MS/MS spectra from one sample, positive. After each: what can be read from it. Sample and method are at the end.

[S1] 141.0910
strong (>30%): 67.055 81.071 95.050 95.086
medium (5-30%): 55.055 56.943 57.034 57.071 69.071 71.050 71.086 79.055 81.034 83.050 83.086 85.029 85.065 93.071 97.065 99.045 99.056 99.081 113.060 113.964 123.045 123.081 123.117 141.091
C8H13O2+; most likely C8H12O2 as [M+H]+. No structure assigned. Confidence 0.82. Retention 9.6 min.
Annotated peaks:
m/z 141.091 precursor
m/z 123.081 C8H11O+
m/z 113.060 C6H9O2+
m/z 99.081 C6H11O+
m/z 99.045 C5H7O2+
m/z 97.065 C6H9O+
m/z 95.086 C7H11+
m/z 95.050 C6H7O+
m/z 93.071 C7H9+
m/z 85.065 C5H9O+
m/z 85.029 C4H5O2+
m/z 83.086 C6H11+
m/z 83.050 C5H7O+
m/z 81.071 C6H9+
m/z 81.034 C5H5O+
m/z 79.055 C6H7+
m/z 71.086 C5H11+
m/z 71.050 C4H7O+
m/z 69.071 C5H9+
m/z 67.055 C5H7+
m/z 57.071 C4H9+
m/z 57.034 C3H5O+
m/z 55.055 C4H7+

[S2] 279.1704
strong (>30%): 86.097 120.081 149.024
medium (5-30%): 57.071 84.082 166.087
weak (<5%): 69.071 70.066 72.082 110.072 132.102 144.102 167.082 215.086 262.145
Formula C15H22N2O3, ion [M+H]+. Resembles H-Leu-Phe-OH (CC(C)CC(N)C(=O)NC(Cc1ccccc1)C(=O)O) but not peak for peak; possibly an isomer. (Organic acids and derivatives / Carboxylic acids and derivatives). Retention 9.6 min.
Annotated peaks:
m/z 166.087 C9H12NO2+
m/z 149.024 C8H5O3+
m/z 132.102 C6H14NO2+
m/z 120.081 C8H10N+
m/z 86.097 C5H12N+
m/z 84.082 C5H10N+
m/z 72.082 C4H10N+
m/z 70.066 C4H8N+
m/z 69.071 C5H9+

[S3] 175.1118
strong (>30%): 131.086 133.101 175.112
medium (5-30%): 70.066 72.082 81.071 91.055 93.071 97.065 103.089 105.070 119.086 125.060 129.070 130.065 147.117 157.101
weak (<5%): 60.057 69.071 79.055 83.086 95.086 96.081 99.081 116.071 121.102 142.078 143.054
The ion is C12H15O+. Confidence 1.00. Retention 9.6 min.
Annotated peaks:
m/z 175.112 precursor
m/z 157.101 C12H13+
m/z 147.117 C11H15+
m/z 133.101 C10H13+
m/z 131.086 C10H11+
m/z 129.070 C10H9+
m/z 121.102 C9H13+
m/z 119.086 C9H11+
m/z 105.070 C8H9+
m/z 99.081 C6H11O+
m/z 97.065 C6H9O+
m/z 93.071 C7H9+
m/z 91.055 C7H7+
m/z 83.086 C6H11+
m/z 81.071 C6H9+

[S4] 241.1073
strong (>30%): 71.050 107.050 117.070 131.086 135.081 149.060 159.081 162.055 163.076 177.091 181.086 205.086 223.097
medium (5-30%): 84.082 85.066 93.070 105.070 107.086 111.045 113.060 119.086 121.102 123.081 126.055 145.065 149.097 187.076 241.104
Ion C12H17O5+; neutral C12H16O5, RDBE 5; structure open. Retention 9.6 min.
Annotated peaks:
m/z 223.097 C12H15O4+
m/z 205.086 C12H13O3+
m/z 187.076 C12H11O2+
m/z 181.086 C10H13O3+
m/z 177.091 C11H13O2+
m/z 163.076 C10H11O2+
m/z 159.081 C11H11O+
m/z 149.097 C10H13O+
m/z 149.060 C9H9O2+
m/z 145.065 C10H9O+
m/z 135.081 C9H11O+
m/z 131.086 C10H11+
m/z 123.081 C8H11O+
m/z 121.102 C9H13+
m/z 119.086 C9H11+
m/z 117.070 C9H9+
m/z 113.060 C6H9O2+
m/z 111.045 C6H7O2+
m/z 107.086 C8H11+
m/z 107.050 C7H7O+
m/z 105.070 C8H9+
m/z 93.070 C7H9+
m/z 85.066 C5H9O+
m/z 71.050 C4H7O+

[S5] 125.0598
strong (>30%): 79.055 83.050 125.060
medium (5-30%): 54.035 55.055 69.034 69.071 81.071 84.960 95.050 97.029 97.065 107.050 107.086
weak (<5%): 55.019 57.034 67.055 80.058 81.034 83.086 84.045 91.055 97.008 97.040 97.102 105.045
The ion is C7H9O2+. Confidence 1.00. Retention 9.6 min.
Annotated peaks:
m/z 125.060 precursor
m/z 107.050 C7H7O+
m/z 97.065 C6H9O+
m/z 97.029 C5H5O2+
m/z 95.050 C6H7O+
m/z 83.050 C5H7O+
m/z 81.071 C6H9+
m/z 79.055 C6H7+
m/z 69.071 C5H9+
m/z 69.034 C4H5O+
m/z 67.055 C5H7+
m/z 55.055 C4H7+
m/z 55.019 C3H3O+

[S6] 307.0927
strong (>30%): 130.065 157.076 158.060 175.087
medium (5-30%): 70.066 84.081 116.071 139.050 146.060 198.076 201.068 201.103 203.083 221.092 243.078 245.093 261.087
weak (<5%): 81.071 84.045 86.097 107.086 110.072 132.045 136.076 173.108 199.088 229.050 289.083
C14H15N2O6+; most likely C14H14N2O6 as [M+H]+. No structure assigned. Confidence 0.96. Retention 9.6 min.
Annotated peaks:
m/z 261.087 C13H13N2O4+
m/z 245.093 C13H13N2O3+
m/z 243.078 C13H11N2O3+
m/z 221.092 C11H13N2O3+
m/z 203.083 C11H11N2O2+
m/z 201.103 C12H13N2O+
m/z 199.088 C12H11N2O+
m/z 198.076 C9H12NO4+
m/z 175.087 C10H11N2O+
m/z 158.060 C10H8NO+
m/z 157.076 C10H9N2+
m/z 146.060 C9H8NO+
m/z 139.050 C6H7N2O2+
m/z 132.045 C8H6NO+
m/z 130.065 C9H8N+
m/z 116.071 C5H10NO2+
m/z 84.081 C5H10N+
m/z 70.066 C4H8N+

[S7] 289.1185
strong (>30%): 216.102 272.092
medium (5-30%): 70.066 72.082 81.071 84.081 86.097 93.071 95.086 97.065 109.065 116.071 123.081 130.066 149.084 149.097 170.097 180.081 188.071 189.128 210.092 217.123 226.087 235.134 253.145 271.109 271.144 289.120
C15H17N2O4+; most likely C15H16N2O4 as [M+H]+. No structure assigned. Confidence 0.97. Retention 9.6 min.
Annotated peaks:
m/z 289.120 precursor
m/z 272.092 C15H14NO4+
m/z 271.109 C15H15N2O3+
m/z 226.087 C14H12NO2+
m/z 217.123 C14H17O2+
m/z 216.102 C13H14NO2+
m/z 210.092 C14H12NO+
m/z 189.128 C13H17O+
m/z 188.071 C11H10NO2+
m/z 180.081 C13H10N+
m/z 170.097 C12H12N+
m/z 149.097 C10H13O+
m/z 130.066 C9H8N+
m/z 123.081 C8H11O+
m/z 116.071 C5H10NO2+
m/z 109.065 C7H9O+
m/z 97.065 C6H9O+
m/z 95.086 C7H11+
m/z 93.071 C7H9+
m/z 86.097 C5H12N+
m/z 84.081 C5H10N+
m/z 81.071 C6H9+
m/z 72.082 C4H10N+
m/z 70.066 C4H8N+
Structure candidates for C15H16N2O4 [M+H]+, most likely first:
O=C(O)CCC1NC(C(=O)O)Cc2c1[nH]c1ccccc21 (0.38)
none of these (0.62)

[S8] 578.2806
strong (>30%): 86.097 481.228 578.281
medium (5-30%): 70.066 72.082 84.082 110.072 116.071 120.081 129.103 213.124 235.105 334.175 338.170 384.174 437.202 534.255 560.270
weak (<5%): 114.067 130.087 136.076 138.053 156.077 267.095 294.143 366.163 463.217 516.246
C25H41N5NaO9+; most likely C25H41N5O9 as [M+Na]+. No structure assigned. Likely class: Polypeptides. Confidence 0.94. Retention 9.7 min.
Annotated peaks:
m/z 578.281 precursor
m/z 560.270 C25H39N5NaO8+
m/z 534.255 C23H37N5NaO8+
m/z 481.228 C20H34N4NaO8+
m/z 463.217 C20H32N4NaO7+
m/z 437.202 C18H30N4NaO7+
m/z 267.095 C7H15N4O7+
m/z 213.124 C10H17N2O3+
m/z 156.077 C6H10N3O2+
m/z 138.053 C5H9NNaO2+
m/z 136.076 C8H10NO+
m/z 130.087 C6H12NO2+
m/z 129.103 C6H13N2O+
m/z 120.081 C8H10N+
m/z 116.071 C5H10NO2+
m/z 114.067 C4H8N3O+
m/z 110.072 C5H8N3+
m/z 86.097 C5H12N+
m/z 84.082 C5H10N+
m/z 72.082 C4H10N+
m/z 70.066 C4H8N+

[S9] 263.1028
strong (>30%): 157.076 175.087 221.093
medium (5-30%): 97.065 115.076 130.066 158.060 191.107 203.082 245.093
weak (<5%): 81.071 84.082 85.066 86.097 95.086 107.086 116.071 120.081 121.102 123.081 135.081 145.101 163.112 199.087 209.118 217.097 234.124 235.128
C13H15N2O4+; most likely C13H14N2O4 as [M+H]+. No structure assigned. Confidence 0.96. Retention 9.7 min.
Annotated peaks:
m/z 245.093 C13H13N2O3+
m/z 221.093 C11H13N2O3+
m/z 203.082 C11H11N2O2+
m/z 191.107 C12H15O2+
m/z 175.087 C10H11N2O+
m/z 158.060 C10H8NO+
m/z 157.076 C10H9N2+
m/z 135.081 C9H11O+
m/z 130.066 C9H8N+
m/z 120.081 C8H10N+
m/z 116.071 C5H10NO2+
m/z 115.076 C6H11O2+
m/z 97.065 C6H9O+
Structure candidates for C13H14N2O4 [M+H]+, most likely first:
CC(=O)N1C(C(=O)O)CC2(O)c3ccccc3NC12 (0.22)
2-acetamido-3-(2-oxo-1,3-dihydroindol-3-yl)propanoic acid, CC(=O)NC(CC1C(=O)Nc2ccccc21)C(=O)O (0.06)
2-[acetyl(hydroxy)amino]-3-(1H-indol-3-yl)propanoic acid, CC(=O)N(O)C(Cc1c[nH]c2ccccc12)C(=O)O (0.03)
none of these (0.69)

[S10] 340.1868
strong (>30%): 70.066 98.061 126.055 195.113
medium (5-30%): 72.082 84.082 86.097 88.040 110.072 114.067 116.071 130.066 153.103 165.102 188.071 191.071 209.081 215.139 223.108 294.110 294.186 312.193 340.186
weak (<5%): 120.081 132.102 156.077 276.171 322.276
C16H26N3O5+; most likely C16H25N3O5 as [M+H]+. No structure assigned. Confidence 0.97. Retention 9.7 min.
Annotated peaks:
m/z 340.186 precursor
m/z 312.193 C15H26N3O4+
m/z 223.108 C11H15N2O3+
m/z 215.139 C10H19N2O3+
m/z 209.081 C11H13O4+
m/z 195.113 C10H15N2O2+
m/z 191.071 C11H11O3+
m/z 165.102 C9H13N2O+
m/z 156.077 C6H10N3O2+
m/z 153.103 C8H13N2O+
m/z 132.102 C6H14NO2+
m/z 130.066 C9H8N+
m/z 126.055 C6H8NO2+
m/z 120.081 C8H10N+
m/z 116.071 C5H10NO2+
m/z 114.067 C4H8N3O+
m/z 110.072 C5H8N3+
m/z 98.061 C5H8NO+
m/z 88.040 C3H6NO2+
m/z 86.097 C5H12N+
m/z 84.082 C5H10N+
m/z 72.082 C4H10N+
m/z 70.066 C4H8N+
Structure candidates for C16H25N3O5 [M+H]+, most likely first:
CC(C)C(NC(=O)C1CCCN1C(=O)C1CCCN1C=O)C(=O)O (in silico) (0.09)
CC(C)C(NC(=O)C1CCCN1C=O)C(=O)N1CCCC1C(=O)O (in silico) (0.03)
none of these (0.88)

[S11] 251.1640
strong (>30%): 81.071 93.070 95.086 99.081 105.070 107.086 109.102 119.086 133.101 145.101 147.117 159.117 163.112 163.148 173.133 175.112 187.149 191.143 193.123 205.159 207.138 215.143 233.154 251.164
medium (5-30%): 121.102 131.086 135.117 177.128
The ion is C15H23O3+. Confidence 1.00. Retention 9.7 min.
Annotated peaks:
m/z 251.164 precursor
m/z 233.154 C15H21O2+
m/z 215.143 C15H19O+
m/z 207.138 C13H19O2+
m/z 205.159 C14H21O+
m/z 193.123 C12H17O2+
m/z 191.143 C13H19O+
m/z 187.149 C14H19+
m/z 177.128 C12H17O+
m/z 175.112 C12H15O+
m/z 173.133 C13H17+
m/z 163.148 C12H19+
m/z 163.112 C11H15O+
m/z 159.117 C12H15+
m/z 147.117 C11H15+
m/z 145.101 C11H13+
m/z 135.117 C10H15+
m/z 133.101 C10H13+
m/z 131.086 C10H11+
m/z 121.102 C9H13+
m/z 119.086 C9H11+
m/z 109.102 C8H13+
m/z 107.086 C8H11+
m/z 105.070 C8H9+
m/z 99.081 C6H11O+
m/z 95.086 C7H11+
m/z 93.070 C7H9+
m/z 81.071 C6H9+

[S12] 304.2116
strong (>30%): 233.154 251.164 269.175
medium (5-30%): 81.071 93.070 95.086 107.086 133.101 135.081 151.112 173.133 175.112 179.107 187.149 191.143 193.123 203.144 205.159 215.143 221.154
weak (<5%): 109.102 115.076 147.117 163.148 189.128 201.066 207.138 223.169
C15H30NO5+; most likely C15H26O5 as [M+NH4]+. No structure assigned. Confidence 0.97. Retention 9.7 min.
Annotated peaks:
m/z 269.175 C15H25O4+
m/z 251.164 C15H23O3+
m/z 233.154 C15H21O2+
m/z 223.169 C14H23O2+
m/z 221.154 C14H21O2+
m/z 215.143 C15H19O+
m/z 207.138 C13H19O2+
m/z 205.159 C14H21O+
m/z 203.144 C14H19O+
m/z 193.123 C12H17O2+
m/z 191.143 C13H19O+
m/z 187.149 C14H19+
m/z 175.112 C12H15O+
m/z 173.133 C13H17+
m/z 163.148 C12H19+
m/z 151.112 C10H15O+
m/z 147.117 C11H15+
m/z 135.081 C9H11O+
m/z 133.101 C10H13+
m/z 115.076 C6H11O2+
m/z 109.102 C8H13+
m/z 107.086 C8H11+
m/z 95.086 C7H11+
m/z 93.070 C7H9+
m/z 81.071 C6H9+

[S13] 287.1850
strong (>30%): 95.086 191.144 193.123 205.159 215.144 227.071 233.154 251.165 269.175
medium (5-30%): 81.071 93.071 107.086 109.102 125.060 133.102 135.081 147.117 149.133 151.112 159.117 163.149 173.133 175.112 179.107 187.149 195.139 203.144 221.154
C15H27O5+; most likely C15H26O5 as [M+H]+. No structure assigned. Confidence 0.78. Retention 9.7 min.
Annotated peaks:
m/z 269.175 C15H25O4+
m/z 251.165 C15H23O3+
m/z 233.154 C15H21O2+
m/z 221.154 C14H21O2+
m/z 215.144 C15H19O+
m/z 205.159 C14H21O+
m/z 203.144 C14H19O+
m/z 195.139 C12H19O2+
m/z 193.123 C12H17O2+
m/z 191.144 C13H19O+
m/z 187.149 C14H19+
m/z 175.112 C12H15O+
m/z 173.133 C13H17+
m/z 163.149 C12H19+
m/z 159.117 C12H15+
m/z 151.112 C10H15O+
m/z 149.133 C11H17+
m/z 147.117 C11H15+
m/z 135.081 C9H11O+
m/z 133.102 C10H13+
m/z 125.060 C7H9O2+
m/z 109.102 C8H13+
m/z 107.086 C8H11+
m/z 95.086 C7H11+
m/z 93.071 C7H9+
m/z 81.071 C6H9+

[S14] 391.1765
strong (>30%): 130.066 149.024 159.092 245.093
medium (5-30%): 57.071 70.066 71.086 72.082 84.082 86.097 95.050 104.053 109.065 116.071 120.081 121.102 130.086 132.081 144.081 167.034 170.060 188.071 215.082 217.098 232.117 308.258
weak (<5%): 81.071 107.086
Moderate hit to H-trp-trp-oh, NC(Cc1c[nH]c2ccccc12)C(=O)NC(Cc1c[nH]c2ccccc12)C(=O)O; C22H22N4O3 as [M+H]+. The formula is firmer than the structure. Class: Organic acids and derivatives > Carboxylic acids and derivatives. Retention 9.7 min.
Annotated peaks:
m/z 245.093 C13H13N2O3+
m/z 217.098 C12H13N2O2+
m/z 215.082 C12H11N2O2+
m/z 188.071 C11H10NO2+
m/z 170.060 C11H8NO+
m/z 159.092 C10H11N2+
m/z 149.024 C8H5O3+
m/z 144.081 C10H10N+
m/z 132.081 C9H10N+
m/z 130.086 C6H12NO2+
m/z 130.066 C9H8N+
m/z 120.081 C8H10N+
m/z 116.071 C5H10NO2+
m/z 86.097 C5H12N+
m/z 84.082 C5H10N+
m/z 72.082 C4H10N+
m/z 71.086 C5H11+
m/z 70.066 C4H8N+
m/z 57.071 C4H9+

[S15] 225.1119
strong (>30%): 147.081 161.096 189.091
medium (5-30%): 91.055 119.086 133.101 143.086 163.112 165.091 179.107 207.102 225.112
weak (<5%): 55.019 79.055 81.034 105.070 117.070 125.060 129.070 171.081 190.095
The ion is C12H17O4+. Confidence 1.00. Retention 9.7 min.
Annotated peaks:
m/z 225.112 precursor
m/z 207.102 C12H15O3+
m/z 189.091 C12H13O2+
m/z 179.107 C11H15O2+
m/z 165.091 C10H13O2+
m/z 163.112 C11H15O+
m/z 161.096 C11H13O+
m/z 147.081 C10H11O+
m/z 143.086 C11H11+
m/z 133.101 C10H13+
m/z 129.070 C10H9+
m/z 119.086 C9H11+
m/z 105.070 C8H9+
m/z 91.055 C7H7+

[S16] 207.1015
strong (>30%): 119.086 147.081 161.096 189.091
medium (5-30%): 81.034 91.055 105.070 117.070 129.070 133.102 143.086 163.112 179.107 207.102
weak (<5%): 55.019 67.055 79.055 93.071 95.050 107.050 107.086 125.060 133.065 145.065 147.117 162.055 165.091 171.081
The ion is C12H15O3+. Confidence 1.00. Possibly an in-source product of S15. Retention 9.7 min.
Annotated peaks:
m/z 207.102 precursor
m/z 189.091 C12H13O2+
m/z 179.107 C11H15O2+
m/z 163.112 C11H15O+
m/z 161.096 C11H13O+
m/z 147.081 C10H11O+
m/z 143.086 C11H11+
m/z 133.102 C10H13+
m/z 129.070 C10H9+
m/z 119.086 C9H11+
m/z 117.070 C9H9+
m/z 105.070 C8H9+
m/z 91.055 C7H7+
m/z 81.034 C5H5O+
m/z 79.055 C6H7+

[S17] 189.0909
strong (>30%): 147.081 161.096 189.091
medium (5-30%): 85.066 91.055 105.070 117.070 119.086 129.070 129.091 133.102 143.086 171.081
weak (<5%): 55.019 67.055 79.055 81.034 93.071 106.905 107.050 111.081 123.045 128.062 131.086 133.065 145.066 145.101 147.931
The ion is C12H13O2+. Confidence 1.00. Co-elutes with S15, which gives this ion as a fragment: possibly formed in the source. Retention 9.7 min.
Annotated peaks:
m/z 189.091 precursor
m/z 171.081 C12H11O+
m/z 161.096 C11H13O+
m/z 147.081 C10H11O+
m/z 143.086 C11H11+
m/z 133.102 C10H13+
m/z 129.070 C10H9+
m/z 119.086 C9H11+
m/z 117.070 C9H9+
m/z 105.070 C8H9+
m/z 91.055 C7H7+
m/z 85.066 C5H9O+
m/z 79.055 C6H7+
m/z 67.055 C5H7+

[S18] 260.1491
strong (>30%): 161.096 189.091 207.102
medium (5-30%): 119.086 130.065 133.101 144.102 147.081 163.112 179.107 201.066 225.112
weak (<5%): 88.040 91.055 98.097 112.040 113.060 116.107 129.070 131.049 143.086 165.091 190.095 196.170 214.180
The ion is C12H22NO5+. Confidence 1.00. Retention 9.7 min.
Annotated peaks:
m/z 225.112 C12H17O4+
m/z 207.102 C12H15O3+
m/z 189.091 C12H13O2+
m/z 179.107 C11H15O2+
m/z 165.091 C10H13O2+
m/z 163.112 C11H15O+
m/z 161.096 C11H13O+
m/z 147.081 C10H11O+
m/z 143.086 C11H11+
m/z 133.101 C10H13+
m/z 119.086 C9H11+

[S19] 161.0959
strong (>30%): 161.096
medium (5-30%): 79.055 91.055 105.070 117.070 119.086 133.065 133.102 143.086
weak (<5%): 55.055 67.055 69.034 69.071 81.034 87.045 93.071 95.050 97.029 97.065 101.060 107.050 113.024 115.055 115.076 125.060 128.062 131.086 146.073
The ion is C11H13O+. Confidence 1.00. Possibly an in-source product of S15. Retention 9.7 min.
Annotated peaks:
m/z 161.096 precursor
m/z 143.086 C11H11+
m/z 133.102 C10H13+
m/z 133.065 C9H9O+
m/z 131.086 C10H11+
m/z 128.062 C10H8+•
m/z 119.086 C9H11+
m/z 117.070 C9H9+
m/z 115.055 C9H7+
m/z 107.050 C7H7O+
m/z 105.070 C8H9+
m/z 97.065 C6H9O+
m/z 95.050 C6H7O+
m/z 93.071 C7H9+
m/z 91.055 C7H7+
m/z 81.034 C5H5O+
m/z 79.055 C6H7+
m/z 69.071 C5H9+
m/z 69.034 C4H5O+
m/z 67.055 C5H7+
m/z 55.055 C4H7+

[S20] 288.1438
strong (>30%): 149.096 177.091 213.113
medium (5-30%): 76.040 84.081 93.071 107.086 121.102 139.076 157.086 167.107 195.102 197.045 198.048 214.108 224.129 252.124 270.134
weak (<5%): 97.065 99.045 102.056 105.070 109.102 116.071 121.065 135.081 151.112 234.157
C13H22NO6+; most likely C13H21NO6 as [M+H]+. No structure assigned. Likely class: Carboxylic acids and derivatives. Confidence 0.93. Retention 9.7 min.
Annotated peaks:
m/z 270.134 C13H20NO5+
m/z 252.124 C13H18NO4+
m/z 224.129 C12H18NO3+
m/z 214.108 C10H16NO4+
m/z 213.113 C11H17O4+
m/z 195.102 C11H15O3+
m/z 177.091 C11H13O2+
m/z 167.107 C10H15O2+
m/z 157.086 C8H13O3+
m/z 151.112 C10H15O+
m/z 149.096 C10H13O+
m/z 139.076 C8H11O2+
m/z 135.081 C9H11O+
m/z 121.102 C9H13+
m/z 107.086 C8H11+
m/z 99.045 C5H7O2+
m/z 93.071 C7H9+
m/z 84.081 C5H10N+
m/z 76.040 C2H6NO2+

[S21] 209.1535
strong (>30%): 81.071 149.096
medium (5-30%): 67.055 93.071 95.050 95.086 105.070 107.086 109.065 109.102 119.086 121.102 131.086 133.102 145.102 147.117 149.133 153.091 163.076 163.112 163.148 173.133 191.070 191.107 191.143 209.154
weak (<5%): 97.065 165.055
The ion is C13H21O2+. Confidence 1.00. Retention 9.8 min.
Annotated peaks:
m/z 209.154 precursor
m/z 191.143 C13H19O+
m/z 173.133 C13H17+
m/z 163.148 C12H19+
m/z 163.112 C11H15O+
m/z 153.091 C9H13O2+
m/z 149.133 C11H17+
m/z 149.096 C10H13O+
m/z 147.117 C11H15+
m/z 145.102 C11H13+
m/z 133.102 C10H13+
m/z 131.086 C10H11+
m/z 121.102 C9H13+
m/z 119.086 C9H11+
m/z 109.102 C8H13+
m/z 109.065 C7H9O+
m/z 107.086 C8H11+
m/z 105.070 C8H9+
m/z 97.065 C6H9O+
m/z 95.086 C7H11+
m/z 95.050 C6H7O+
m/z 93.071 C7H9+
m/z 81.071 C6H9+
m/z 67.055 C5H7+

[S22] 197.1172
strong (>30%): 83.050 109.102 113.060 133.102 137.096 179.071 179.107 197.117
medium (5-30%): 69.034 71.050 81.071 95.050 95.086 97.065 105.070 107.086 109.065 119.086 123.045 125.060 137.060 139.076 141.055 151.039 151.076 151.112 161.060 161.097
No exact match. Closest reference: 3-hydroxy-4-decenoic acid, CCCCCC=CC(O)CC(=O)O ([M+H-H2O]+ 169.1223), shifted by +27.9949 (+CO). (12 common, 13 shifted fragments) Ion formula C11H17O3+. The link is tentative. Retention 9.8 min.
Annotated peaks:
m/z 197.117 precursor
m/z 179.107 C11H15O2+
m/z 161.097 C11H13O+
m/z 151.112 C10H15O+
m/z 151.076 C9H11O2+
m/z 141.055 C7H9O3+
m/z 139.076 C8H11O2+
m/z 137.096 C9H13O+
m/z 137.060 C8H9O2+
m/z 133.102 C10H13+
m/z 125.060 C7H9O2+
m/z 123.045 C7H7O2+
m/z 113.060 C6H9O2+
m/z 109.102 C8H13+
m/z 109.065 C7H9O+
m/z 107.086 C8H11+
m/z 105.070 C8H9+
m/z 97.065 C6H9O+
m/z 95.086 C7H11+
m/z 95.050 C6H7O+
m/z 83.050 C5H7O+
m/z 81.071 C6H9+
m/z 71.050 C4H7O+
m/z 69.034 C4H5O+

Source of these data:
Species: Mus musculus
Mass spectrometer: Q-Exactive
Study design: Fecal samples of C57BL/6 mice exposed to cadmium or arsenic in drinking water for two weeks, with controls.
Method: nanoLC Q-Exactive positive DDA
Material: feces
Strain: C57BL/6
Medium: drinking water
Time: 2 weeks exposure
Project: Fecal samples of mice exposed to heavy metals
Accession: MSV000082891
